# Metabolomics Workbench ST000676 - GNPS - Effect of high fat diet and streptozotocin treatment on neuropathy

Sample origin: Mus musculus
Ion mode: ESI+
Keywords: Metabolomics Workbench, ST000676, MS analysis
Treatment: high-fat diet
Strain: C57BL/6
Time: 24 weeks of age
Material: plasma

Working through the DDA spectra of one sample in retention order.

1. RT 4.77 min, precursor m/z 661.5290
strong (>30%): 661.5283 [C36H74N2O6P+ (precursor)] 184.0729 [C5H15NO4P+]
weak (<5%): 659.4623 643.5176 643.3040 640.7807 623.3253 511.1860 185.0805 124.9992
Level 3: SM 31:1;O2 | C36H73N2O6P | [M+H]+.

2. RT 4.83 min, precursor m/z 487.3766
strong (>30%): 487.3788 [C31H51O4+ (precursor)] 445.3661 [C29H49O3+ (loss of C2H2O)] 427.3568 [C29H47O2+ (loss of C2H4O2)]
medium (5-30%): 231.1377 [C15H19O2+] 205.1221 [C13H17O2+] 203.1065 [C13H15O2+] 191.1068 [C12H15O2+] 177.0907 [C11H13O2+] 165.0908 [C10H13O2+]
weak (<5%): 189.0911 [C12H13O2+]
Ion formula C31H51O4+; adduct and structure open. Likely class: Prenol lipids. Estimated probability 1.00.

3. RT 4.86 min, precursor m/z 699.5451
strong (>30%): 699.5444 [C39H76N2O6P+ (precursor)]
medium (5-30%): 639.1618 184.0727 [C5H15NO4P+]
weak (<5%): 657.1779 638.1602 621.3107 601.5198 595.1674 579.5433 [C36H71N2O3+] 522.1445
SM 34:3;O2, C39H75N2O6P, [M+H]+; sphingomyelin by its class-specific fragments.

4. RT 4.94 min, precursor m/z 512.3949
strong (>30%): 512.3948 [C29H54NO6+ (precursor)] 495.3701 [C29H51O6+ (loss of NH3)] 435.3485 [C27H47O4+ (loss of C2H7NO2)] 407.3536 [C26H47O3+] 391.3565 [C26H47O2+]
medium (5-30%): 449.3579 417.3329 [C27H45O3+ (loss of C2H9NO3)] 389.3398 [C26H45O2+] 379.3602 375.3254 [C25H43O2+]
Likely formula C29H50O6 ([M+NH4]+, ion C29H54NO6+). Estimated probability 0.93.

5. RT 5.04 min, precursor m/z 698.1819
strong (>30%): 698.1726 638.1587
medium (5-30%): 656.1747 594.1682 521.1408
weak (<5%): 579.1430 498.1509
Unknown.

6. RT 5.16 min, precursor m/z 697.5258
strong (>30%): 697.5253 [C37H75N2NaO6P+ (precursor)]
medium (5-30%): 638.4520 [C34H66NNaO6P+ (loss of C3H9N)] 514.4605
weak (<5%): 146.9798
Lipid SM 32:1;O2 (C37H75N2O6P, [M+Na]+); chains and positions are not fixed. Estimated probability 0.96.

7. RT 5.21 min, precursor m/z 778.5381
strong (>30%): 778.5363 [C44H77NO8P+ (precursor)]
medium (5-30%): 616.1753 184.0732 [C5H15NO4P+]
weak (<5%): 674.2367 674.2145 617.1778 593.5279 429.3651 413.2917 391.2854 [C24H39O4+]
PC 36:6, C44H76NO8P, [M+H]+; phosphatidylcholine by its class-specific fragments.

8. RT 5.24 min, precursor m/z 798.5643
strong (>30%): 798.5629 [C44H81NO9P+ (precursor)]
medium (5-30%): 780.5555 [C44H79NO8P+ (loss of H2O)] 391.2833 [C24H39O4+] 184.0728 [C5H15NO4P+]
weak (<5%): 496.3424 408.3099 279.1581 261.1485 167.0338 149.0226 [C8H5O3+]
Likely formula C44H80NO9P ([M+H]+, ion C44H81NO9P+). Estimated probability 0.91.
